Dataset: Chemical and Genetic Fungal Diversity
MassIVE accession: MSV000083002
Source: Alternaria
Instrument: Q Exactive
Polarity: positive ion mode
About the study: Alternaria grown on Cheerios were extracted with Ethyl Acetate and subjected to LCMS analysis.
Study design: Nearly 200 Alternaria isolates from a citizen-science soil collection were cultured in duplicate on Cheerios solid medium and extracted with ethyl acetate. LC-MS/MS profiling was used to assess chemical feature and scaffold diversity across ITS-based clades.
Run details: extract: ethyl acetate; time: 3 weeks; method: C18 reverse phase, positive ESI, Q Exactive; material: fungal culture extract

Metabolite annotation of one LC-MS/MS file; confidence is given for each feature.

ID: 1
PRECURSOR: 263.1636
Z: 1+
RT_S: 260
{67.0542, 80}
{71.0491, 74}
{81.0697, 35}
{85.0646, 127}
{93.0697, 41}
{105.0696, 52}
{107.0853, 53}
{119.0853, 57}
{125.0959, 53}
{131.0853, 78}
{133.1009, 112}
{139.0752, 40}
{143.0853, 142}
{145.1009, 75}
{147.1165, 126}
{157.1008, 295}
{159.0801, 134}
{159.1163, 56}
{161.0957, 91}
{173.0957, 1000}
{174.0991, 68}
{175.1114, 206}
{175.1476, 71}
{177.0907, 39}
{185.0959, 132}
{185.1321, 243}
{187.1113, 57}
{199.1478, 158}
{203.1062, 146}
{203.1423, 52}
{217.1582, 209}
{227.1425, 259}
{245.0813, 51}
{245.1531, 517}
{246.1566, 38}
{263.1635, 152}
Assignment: Ion formula C16H23O3+; adduct and structure open. (p = 1.00).
Annotated peaks: 67.0542 C5H7+; 71.0491 C4H7O+; 85.0646 C5H9O+; 93.0697 C7H9+; 105.0696 C8H9+; 107.0853 C8H11+; 119.0853 C9H11+; 125.0959 C8H13O+; 131.0853 C10H11+; 133.1009 C10H13+; 143.0853 C11H11+; 145.1009 C11H13+; 147.1165 C11H15+; 157.1008 C12H13+; 159.0801 C11H11O+; 159.1163 C12H15+; 161.0957 C11H13O+; 173.0957 C12H13O+ (C4H10O2 lost); 175.1114 C12H15O+ (C4H8O2 lost); 175.1476 C13H19+ (C3H4O3 lost); 185.0959 C13H13O+ (C3H10O2 lost); 185.1321 C14H17+ (C2H6O3 lost); 187.1113 C13H15O+ (C3H8O2 lost); 199.1478 C15H19+ (CH2O2 + H2O lost); 203.1062 C13H15O2+ (C3H8O lost); 203.1423 C14H19O+ (C2H4O2 lost); 217.1582 C15H21O+ (CH2O2 lost); 227.1425 C16H19O+ (2 H2O lost); 245.1531 C16H21O2+ (H2O lost); 263.1635 C16H23O3+ (precursor)

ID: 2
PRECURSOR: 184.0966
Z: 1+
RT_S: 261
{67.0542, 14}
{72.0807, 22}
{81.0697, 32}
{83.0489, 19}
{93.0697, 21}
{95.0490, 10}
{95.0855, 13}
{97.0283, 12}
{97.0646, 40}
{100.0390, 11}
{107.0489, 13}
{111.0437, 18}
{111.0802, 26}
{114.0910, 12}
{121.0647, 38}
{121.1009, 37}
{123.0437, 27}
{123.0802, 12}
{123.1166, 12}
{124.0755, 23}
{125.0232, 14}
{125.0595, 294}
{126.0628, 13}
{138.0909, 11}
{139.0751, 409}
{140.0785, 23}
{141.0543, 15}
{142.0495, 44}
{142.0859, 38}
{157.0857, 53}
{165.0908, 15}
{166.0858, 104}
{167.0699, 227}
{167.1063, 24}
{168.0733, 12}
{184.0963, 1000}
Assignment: C9H14NO3+; most likely C9H13NO3 as [M+H]+. No structure assigned. (p = 0.92).
Annotated peaks: 72.0807 C4H10N+; 81.0697 C6H9+; 83.0489 C5H7O+; 93.0697 C7H9+ (C2H5NO3 lost); 97.0646 C6H9O+ (C3H5NO2 lost); 111.0437 C6H7O2+ (C3H7NO lost); 111.0802 C7H11O+ (C2H3NO2 lost); 121.0647 C8H9O+ (CH5NO2 lost); 123.0437 C7H7O2+ (C2H7NO lost); 124.0755 C7H10NO+ (C2H4O2 lost); 125.0595 C7H9O2+ (C2H5NO lost); 139.0751 C8H11O2+ (CH3NO lost); 142.0495 C6H8NO3+ (C3H6 lost); 142.0859 C7H12NO2+ (C2H2O lost); 157.0857 C8H13O3+ (HCN lost); 166.0858 C9H12NO2+ (H2O lost); 167.0699 C9H11O3+ (NH3 lost); 184.0963 C9H14NO3+ (precursor)
Possible structures for C9H13NO3 [M+H]+ (probability): 0.15 3-Aipta, CC(=O)C1=C(O)C(C(C)C)NC1=O; 0.85 something else

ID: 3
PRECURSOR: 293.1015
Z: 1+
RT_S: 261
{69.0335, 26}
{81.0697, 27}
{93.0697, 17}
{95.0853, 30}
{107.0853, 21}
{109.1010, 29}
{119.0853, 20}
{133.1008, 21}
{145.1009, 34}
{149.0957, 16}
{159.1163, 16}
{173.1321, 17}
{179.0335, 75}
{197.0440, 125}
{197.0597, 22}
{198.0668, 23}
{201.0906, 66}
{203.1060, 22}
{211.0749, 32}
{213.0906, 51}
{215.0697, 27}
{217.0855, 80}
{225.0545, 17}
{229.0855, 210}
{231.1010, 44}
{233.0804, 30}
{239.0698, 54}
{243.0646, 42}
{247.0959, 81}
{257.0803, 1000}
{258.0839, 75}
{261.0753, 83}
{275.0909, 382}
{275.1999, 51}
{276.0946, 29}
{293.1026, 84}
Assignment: Altenuene, COc1cc(O)c2c(c1)C1=CC(O)C(O)CC1(C)OC2=O; C15H16O6, [M+H]+. No standard was run. (p = 0.90).
Annotated peaks: 179.0335 C9H7O4+; 197.0440 C9H9O5+ (C6H8O lost); 201.0906 C13H13O2+ (C2H4O4 lost); 213.0906 C14H13O2+ (CH4O4 lost); 217.0855 C13H13O3+ (C2H4O3 lost); 229.0855 C14H13O3+ (CH2O2 + H2O lost); 231.1010 C14H15O3+ (CH2O3 lost); 239.0698 C15H11O3+ (3 H2O lost); 243.0646 C14H11O4+ (CH6O2 lost); 247.0959 C14H15O4+ (CH2O2 lost); 257.0803 C15H13O4+ (2 H2O lost); 261.0753 C14H13O5+ (CH4O lost); 275.0909 C15H15O5+ (H2O lost); 293.1026 C15H17O6+ (precursor)
Possible structures for C15H16O6 [M+H]+ (probability): 0.90 Altenuene, COc1cc(O)c2c(c1)C1=CC(O)C(O)CC1(C)OC2=O; 0.10 something else

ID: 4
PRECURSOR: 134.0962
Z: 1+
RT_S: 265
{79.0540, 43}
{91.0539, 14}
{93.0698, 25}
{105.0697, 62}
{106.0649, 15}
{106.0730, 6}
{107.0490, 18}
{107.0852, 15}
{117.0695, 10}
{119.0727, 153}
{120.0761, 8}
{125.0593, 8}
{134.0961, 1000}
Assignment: Ion formula C9H12N+; adduct and structure open. May be an in-source fragment. (p = 1.00).
Annotated peaks: 79.0540 C6H7+ (C3H5N lost); 91.0539 C7H7+ (C2H5N lost); 93.0698 C7H9+ (C2H3N lost); 105.0697 C8H9+ (CH3N lost); 106.0649 C7H8N+ (C2H4 lost); 107.0852 C8H11+ (HCN lost); 117.0695 C9H9+ (NH3 lost); 119.0727 C8H9N+•; 134.0961 C9H12N+ (precursor)

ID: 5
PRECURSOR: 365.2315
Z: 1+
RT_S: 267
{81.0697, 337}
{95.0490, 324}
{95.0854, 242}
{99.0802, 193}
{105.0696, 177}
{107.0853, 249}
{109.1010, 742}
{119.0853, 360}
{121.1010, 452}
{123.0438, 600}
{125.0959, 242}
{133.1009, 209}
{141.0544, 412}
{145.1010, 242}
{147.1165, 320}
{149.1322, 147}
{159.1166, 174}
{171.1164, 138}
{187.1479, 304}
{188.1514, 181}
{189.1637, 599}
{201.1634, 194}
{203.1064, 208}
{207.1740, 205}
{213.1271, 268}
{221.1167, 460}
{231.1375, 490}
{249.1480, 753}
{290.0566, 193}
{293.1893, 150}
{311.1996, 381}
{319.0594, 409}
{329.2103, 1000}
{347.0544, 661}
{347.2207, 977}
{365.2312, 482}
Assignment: Ion formula C21H33O5+; adduct and structure open. Class: Prenol lipids. (p = 1.00).
Annotated peaks: 81.0697 C6H9+; 95.0490 C6H7O+; 95.0854 C7H11+; 99.0802 C6H11O+; 105.0696 C8H9+; 107.0853 C8H11+; 109.1010 C8H13+; 119.0853 C9H11+; 121.1010 C9H13+; 123.0438 C7H7O2+; 125.0959 C8H13O+; 133.1009 C10H13+; 141.0544 C7H9O3+; 145.1010 C11H13+; 147.1165 C11H15+; 149.1322 C11H17+; 159.1166 C12H15+; 171.1164 C13H15+; 187.1479 C14H19+; 189.1637 C14H21+; 201.1634 C15H21+; 203.1064 C13H15O2+; 207.1740 C14H23O+; 221.1167 C13H17O3+; 231.1375 C15H19O2+; 249.1480 C15H21O3+; 293.1893 C21H25O+ (H8O4 lost); 311.1996 C21H27O2+ (3 H2O lost); 329.2103 C21H29O3+ (2 H2O lost); 347.2207 C21H31O4+ (H2O lost); 365.2312 C21H33O5+ (precursor)

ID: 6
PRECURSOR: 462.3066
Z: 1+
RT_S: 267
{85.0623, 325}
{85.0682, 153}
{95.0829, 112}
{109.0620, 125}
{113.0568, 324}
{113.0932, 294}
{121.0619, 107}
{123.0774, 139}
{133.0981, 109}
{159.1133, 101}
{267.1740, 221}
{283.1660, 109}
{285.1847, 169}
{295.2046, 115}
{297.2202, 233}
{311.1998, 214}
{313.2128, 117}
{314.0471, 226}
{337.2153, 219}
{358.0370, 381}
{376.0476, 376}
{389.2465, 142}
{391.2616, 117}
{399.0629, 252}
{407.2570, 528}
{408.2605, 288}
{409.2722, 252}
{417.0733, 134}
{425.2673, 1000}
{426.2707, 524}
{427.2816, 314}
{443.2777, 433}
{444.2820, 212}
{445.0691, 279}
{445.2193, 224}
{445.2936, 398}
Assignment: Not annotated.

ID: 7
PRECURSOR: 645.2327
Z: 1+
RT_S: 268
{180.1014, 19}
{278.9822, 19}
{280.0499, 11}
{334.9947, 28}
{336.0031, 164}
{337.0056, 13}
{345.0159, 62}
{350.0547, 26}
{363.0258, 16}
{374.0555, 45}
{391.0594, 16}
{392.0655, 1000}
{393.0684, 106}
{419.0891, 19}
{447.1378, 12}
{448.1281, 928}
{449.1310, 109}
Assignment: Unassigned.

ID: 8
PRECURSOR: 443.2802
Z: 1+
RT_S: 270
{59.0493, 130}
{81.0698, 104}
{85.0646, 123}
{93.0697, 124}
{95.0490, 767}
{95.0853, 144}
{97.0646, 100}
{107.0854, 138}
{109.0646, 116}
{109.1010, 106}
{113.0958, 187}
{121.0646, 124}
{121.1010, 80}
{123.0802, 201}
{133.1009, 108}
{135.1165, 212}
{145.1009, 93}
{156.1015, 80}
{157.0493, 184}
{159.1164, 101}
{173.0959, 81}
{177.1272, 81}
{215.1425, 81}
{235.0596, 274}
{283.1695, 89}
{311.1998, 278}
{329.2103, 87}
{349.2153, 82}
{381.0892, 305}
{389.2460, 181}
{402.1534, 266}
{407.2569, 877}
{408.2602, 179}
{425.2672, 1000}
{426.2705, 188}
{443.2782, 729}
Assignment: Ion formula C27H39O5+; adduct and structure open. (p = 1.00).
Annotated peaks: 59.0493 C3H7O+; 81.0698 C6H9+; 85.0646 C5H9O+; 93.0697 C7H9+; 95.0490 C6H7O+; 95.0853 C7H11+; 97.0646 C6H9O+; 107.0854 C8H11+; 109.0646 C7H9O+; 109.1010 C8H13+; 113.0958 C7H13O+; 121.0646 C8H9O+; 121.1010 C9H13+; 123.0802 C8H11O+; 133.1009 C10H13+; 135.1165 C10H15+; 145.1009 C11H13+; 157.0493 C7H9O4+; 159.1164 C12H15+; 173.0959 C12H13O+; 177.1272 C12H17O+; 215.1425 C15H19O+; 235.0596 C12H11O5+; 283.1695 C19H23O2+; 311.1998 C21H27O2+; 329.2103 C21H29O3+; 349.2153 C24H29O2+ (C3H10O3 lost); 389.2460 C27H33O2+ (3 H2O lost); 407.2569 C27H35O3+ (2 H2O lost); 425.2672 C27H37O4+ (H2O lost); 443.2782 C27H39O5+ (precursor)

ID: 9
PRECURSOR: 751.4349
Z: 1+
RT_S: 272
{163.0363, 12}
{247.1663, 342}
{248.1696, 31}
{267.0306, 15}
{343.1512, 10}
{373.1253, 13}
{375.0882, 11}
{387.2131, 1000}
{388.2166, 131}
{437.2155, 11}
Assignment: Unknown.

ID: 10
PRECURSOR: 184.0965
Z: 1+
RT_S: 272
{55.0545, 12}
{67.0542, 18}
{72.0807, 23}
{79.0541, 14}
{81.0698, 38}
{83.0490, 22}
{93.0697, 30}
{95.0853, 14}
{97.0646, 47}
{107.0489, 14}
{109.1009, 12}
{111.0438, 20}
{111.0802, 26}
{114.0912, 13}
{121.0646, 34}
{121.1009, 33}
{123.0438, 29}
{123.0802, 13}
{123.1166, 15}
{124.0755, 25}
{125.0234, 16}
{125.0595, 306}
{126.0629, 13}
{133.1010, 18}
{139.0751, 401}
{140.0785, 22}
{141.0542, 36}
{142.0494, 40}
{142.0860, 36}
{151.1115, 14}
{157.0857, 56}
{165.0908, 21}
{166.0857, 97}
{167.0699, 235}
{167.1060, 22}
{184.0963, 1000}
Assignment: C9H14NO3+; most likely C9H13NO3 as [M+H]+. No structure assigned. (p = 0.91).
Annotated peaks: 67.0542 C5H7+; 72.0807 C4H10N+; 81.0698 C6H9+; 83.0490 C5H7O+; 93.0697 C7H9+ (C2H5NO3 lost); 97.0646 C6H9O+ (C3H5NO2 lost); 111.0438 C6H7O2+ (C3H7NO lost); 111.0802 C7H11O+ (C2H3NO2 lost); 121.0646 C8H9O+ (CH5NO2 lost); 123.0438 C7H7O2+ (C2H7NO lost); 124.0755 C7H10NO+ (C2H4O2 lost); 125.0595 C7H9O2+ (C2H5NO lost); 139.0751 C8H11O2+ (CH3NO lost); 141.0542 C7H9O3+ (C2H5N lost); 142.0494 C6H8NO3+ (C3H6 lost); 142.0860 C7H12NO2+ (C2H2O lost); 157.0857 C8H13O3+ (HCN lost); 166.0857 C9H12NO2+ (H2O lost); 167.0699 C9H11O3+ (NH3 lost); 184.0963 C9H14NO3+ (precursor)
Possible structures for C9H13NO3 [M+H]+ (probability): 0.15 3-Aipta, CC(=O)C1=C(O)C(C(C)C)NC1=O; 0.85 something else

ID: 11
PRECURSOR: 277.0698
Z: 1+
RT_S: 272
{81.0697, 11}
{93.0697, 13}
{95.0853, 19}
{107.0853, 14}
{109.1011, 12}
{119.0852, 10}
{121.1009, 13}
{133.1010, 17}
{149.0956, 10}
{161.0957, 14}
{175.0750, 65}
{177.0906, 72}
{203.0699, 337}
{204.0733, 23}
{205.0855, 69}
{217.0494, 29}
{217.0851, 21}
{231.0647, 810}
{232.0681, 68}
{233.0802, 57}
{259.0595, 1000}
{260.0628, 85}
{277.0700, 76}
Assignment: C14H13O6+; most likely C14H12O6 as [M+H]+. No structure assigned. (p = 0.90).
Annotated peaks: 175.0750 C11H11O2+; 177.0906 C11H13O2+ (C3O4 lost); 203.0699 C12H11O3+ (C2H2O3 lost); 205.0855 C12H13O3+ (C2O3 lost); 231.0647 C13H11O4+ (CH2O2 lost); 233.0802 C13H13O4+ (CO2 lost); 259.0595 C14H11O5+ (H2O lost); 277.0700 C14H13O6+ (precursor)

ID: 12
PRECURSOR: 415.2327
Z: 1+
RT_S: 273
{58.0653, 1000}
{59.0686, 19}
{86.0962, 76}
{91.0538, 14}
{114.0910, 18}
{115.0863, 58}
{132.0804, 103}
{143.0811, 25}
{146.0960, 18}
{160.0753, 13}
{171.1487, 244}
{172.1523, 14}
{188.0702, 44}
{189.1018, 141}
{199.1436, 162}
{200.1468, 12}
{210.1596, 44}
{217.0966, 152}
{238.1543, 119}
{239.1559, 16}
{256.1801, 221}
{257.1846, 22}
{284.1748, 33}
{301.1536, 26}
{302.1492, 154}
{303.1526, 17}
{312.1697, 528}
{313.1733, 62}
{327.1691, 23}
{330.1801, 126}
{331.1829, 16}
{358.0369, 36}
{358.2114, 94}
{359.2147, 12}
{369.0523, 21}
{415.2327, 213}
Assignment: C22H30N4O4, seen as [M+H]+. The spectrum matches Tentoxin, CC(C)CC1NC(=O)C(C)N(C)C(=O)CNC(=O)C(=Cc2ccccc2)N(C)C1=O (MSI level 2). A positional isomer or stereoisomer could give the same spectrum.
Annotated peaks: 58.0653 C3H8N+; 86.0962 C5H12N+; 91.0538 C7H7+; 114.0910 C6H12NO+; 115.0863 C5H11N2O+; 132.0804 C9H10N+; 143.0811 C6H11N2O2+; 146.0960 C10H12N+; 160.0753 C10H10NO+; 171.1487 C9H19N2O+; 188.0702 C11H10NO2+; 189.1018 C11H13N2O+; 199.1436 C10H19N2O2+; 210.1596 C11H20N3O+; 217.0966 C12H13N2O2+; 238.1543 C12H20N3O2+; 256.1801 C16H22N3+; 284.1748 C17H22N3O+; 301.1536 C17H21N2O3+; 302.1492 C16H20N3O3+; 312.1697 C18H22N3O2+; 327.1691 C19H23N2O3+ (C3H8N2O lost); 330.1801 C18H24N3O3+ (C4H7NO lost); 358.2114 C20H28N3O3+ (C2H3NO lost); 415.2327 C22H31N4O4+ (precursor)

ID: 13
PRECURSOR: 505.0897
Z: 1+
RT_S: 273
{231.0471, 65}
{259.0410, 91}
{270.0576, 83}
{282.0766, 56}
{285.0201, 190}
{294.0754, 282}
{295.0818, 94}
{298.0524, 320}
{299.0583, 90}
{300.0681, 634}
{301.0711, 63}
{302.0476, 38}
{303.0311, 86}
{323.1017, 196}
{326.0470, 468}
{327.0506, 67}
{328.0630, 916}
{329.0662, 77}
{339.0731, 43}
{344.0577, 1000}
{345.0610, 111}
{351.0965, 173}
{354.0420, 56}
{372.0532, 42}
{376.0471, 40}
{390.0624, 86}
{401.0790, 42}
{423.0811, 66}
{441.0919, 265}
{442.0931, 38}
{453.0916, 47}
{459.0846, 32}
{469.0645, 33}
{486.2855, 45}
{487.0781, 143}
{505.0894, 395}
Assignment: Unknown.

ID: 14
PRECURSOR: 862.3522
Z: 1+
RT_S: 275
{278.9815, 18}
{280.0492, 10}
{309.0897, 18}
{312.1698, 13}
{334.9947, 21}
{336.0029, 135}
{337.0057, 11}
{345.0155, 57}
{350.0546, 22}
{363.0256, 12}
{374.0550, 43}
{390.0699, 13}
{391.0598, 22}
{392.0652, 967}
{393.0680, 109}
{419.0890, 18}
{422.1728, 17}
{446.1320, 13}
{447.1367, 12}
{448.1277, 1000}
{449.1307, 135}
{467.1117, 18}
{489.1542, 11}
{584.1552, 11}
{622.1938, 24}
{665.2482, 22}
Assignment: Not annotated.

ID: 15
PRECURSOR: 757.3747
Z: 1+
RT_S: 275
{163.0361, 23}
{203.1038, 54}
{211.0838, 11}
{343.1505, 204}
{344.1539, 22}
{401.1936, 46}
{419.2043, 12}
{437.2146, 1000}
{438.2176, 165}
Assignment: Unassigned.

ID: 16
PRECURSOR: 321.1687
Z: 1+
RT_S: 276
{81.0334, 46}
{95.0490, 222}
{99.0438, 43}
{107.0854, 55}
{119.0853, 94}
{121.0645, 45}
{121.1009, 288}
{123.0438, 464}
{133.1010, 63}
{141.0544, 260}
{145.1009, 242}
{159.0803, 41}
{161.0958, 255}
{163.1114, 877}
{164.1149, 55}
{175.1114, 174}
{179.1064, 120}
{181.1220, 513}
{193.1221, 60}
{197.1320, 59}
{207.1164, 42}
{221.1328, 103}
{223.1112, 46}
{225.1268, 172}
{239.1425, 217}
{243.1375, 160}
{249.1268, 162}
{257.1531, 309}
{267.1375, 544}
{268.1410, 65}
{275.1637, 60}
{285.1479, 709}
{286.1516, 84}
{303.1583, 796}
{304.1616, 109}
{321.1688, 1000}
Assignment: Ion formula C18H25O5+; adduct and structure open. (p = 1.00).
Annotated peaks: 81.0334 C5H5O+; 95.0490 C6H7O+; 99.0438 C5H7O2+; 107.0854 C8H11+; 119.0853 C9H11+; 121.0645 C8H9O+; 121.1009 C9H13+; 123.0438 C7H7O2+; 133.1010 C10H13+; 141.0544 C7H9O3+; 145.1009 C11H13+; 159.0803 C11H11O+; 161.0958 C11H13O+; 163.1114 C11H15O+; 175.1114 C12H15O+; 179.1064 C11H15O2+; 181.1220 C11H17O2+; 193.1221 C12H17O2+; 197.1320 C15H17+; 207.1164 C16H15+; 221.1328 C17H17+; 223.1112 C16H15O+ (C2H10O4 lost); 225.1268 C16H17O+ (C2H8O4 lost); 239.1425 C17H19O+ (CH6O4 lost); 243.1375 C16H19O2+ (C2H6O3 lost); 249.1268 C18H17O+ (H8O4 lost); 257.1531 C17H21O2+ (CH2O2 + H2O lost); 267.1375 C18H19O2+ (3 H2O lost); 275.1637 C17H23O3+ (CH2O2 lost); 285.1479 C18H21O3+ (2 H2O lost); 303.1583 C18H23O4+ (H2O lost); 321.1688 C18H25O5+ (precursor)

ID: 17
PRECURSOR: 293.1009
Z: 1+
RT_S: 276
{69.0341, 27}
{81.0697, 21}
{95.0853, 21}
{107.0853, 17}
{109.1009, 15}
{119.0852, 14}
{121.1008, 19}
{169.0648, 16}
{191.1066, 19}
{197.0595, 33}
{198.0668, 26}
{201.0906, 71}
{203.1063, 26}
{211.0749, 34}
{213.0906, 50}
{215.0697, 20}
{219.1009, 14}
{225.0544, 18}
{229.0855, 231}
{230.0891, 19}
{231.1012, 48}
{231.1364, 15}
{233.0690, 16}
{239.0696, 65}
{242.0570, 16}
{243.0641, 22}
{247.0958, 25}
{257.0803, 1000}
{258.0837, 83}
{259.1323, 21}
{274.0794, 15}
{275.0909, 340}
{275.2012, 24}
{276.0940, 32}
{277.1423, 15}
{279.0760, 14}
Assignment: Formula C15H16O6, ion [M+H]+. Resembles Altenuene (Oc1cc(OC)cc2c1C(=O)OC1(C)CC(O)C(O)C=C21) but not peak for peak; possibly an isomer. Class: Organoheterocyclic compounds > Benzopyrans.
Annotated peaks: 69.0341 C4H5O+; 169.0648 C12H9O+; 191.1066 C12H15O2+; 197.0595 C13H9O2+ (C2H8O4 lost); 201.0906 C13H13O2+ (C2H4O4 lost); 203.1063 C13H15O2+ (C2H2O4 lost); 211.0749 C14H11O2+ (CH6O4 lost); 213.0906 C14H13O2+ (CH4O4 lost); 215.0697 C13H11O3+ (C2H6O3 lost); 225.0544 C14H9O3+ (CH8O3 lost); 229.0855 C14H13O3+ (CH2O2 + H2O lost); 231.1012 C14H15O3+ (CH2O3 lost); 239.0696 C15H11O3+ (3 H2O lost); 257.0803 C15H13O4+ (2 H2O lost); 275.0909 C15H15O5+ (H2O lost)

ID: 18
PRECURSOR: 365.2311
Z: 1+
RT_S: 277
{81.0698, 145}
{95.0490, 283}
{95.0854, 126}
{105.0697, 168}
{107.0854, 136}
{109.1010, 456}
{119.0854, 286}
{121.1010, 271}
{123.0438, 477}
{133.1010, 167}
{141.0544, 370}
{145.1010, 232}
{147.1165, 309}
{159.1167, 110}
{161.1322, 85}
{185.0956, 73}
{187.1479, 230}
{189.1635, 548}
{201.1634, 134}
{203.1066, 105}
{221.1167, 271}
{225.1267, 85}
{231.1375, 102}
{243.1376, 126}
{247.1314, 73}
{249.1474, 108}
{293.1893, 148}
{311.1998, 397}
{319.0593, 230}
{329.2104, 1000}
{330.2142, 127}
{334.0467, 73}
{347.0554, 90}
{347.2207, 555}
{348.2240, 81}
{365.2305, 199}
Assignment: Ion formula C21H33O5+; adduct and structure open. (p = 1.00).
Annotated peaks: 81.0698 C6H9+; 95.0490 C6H7O+; 95.0854 C7H11+; 105.0697 C8H9+; 107.0854 C8H11+; 109.1010 C8H13+; 119.0854 C9H11+; 121.1010 C9H13+; 123.0438 C7H7O2+; 133.1010 C10H13+; 141.0544 C7H9O3+; 145.1010 C11H13+; 147.1165 C11H15+; 159.1167 C12H15+; 161.1322 C12H17+; 185.0956 C13H13O+; 187.1479 C14H19+; 189.1635 C14H21+; 201.1634 C15H21+; 203.1066 C13H15O2+; 221.1167 C13H17O3+; 231.1375 C15H19O2+; 249.1474 C15H21O3+; 293.1893 C21H25O+ (H8O4 lost); 311.1998 C21H27O2+ (3 H2O lost); 329.2104 C21H29O3+ (2 H2O lost); 347.2207 C21H31O4+ (H2O lost); 365.2305 C21H33O5+ (precursor)
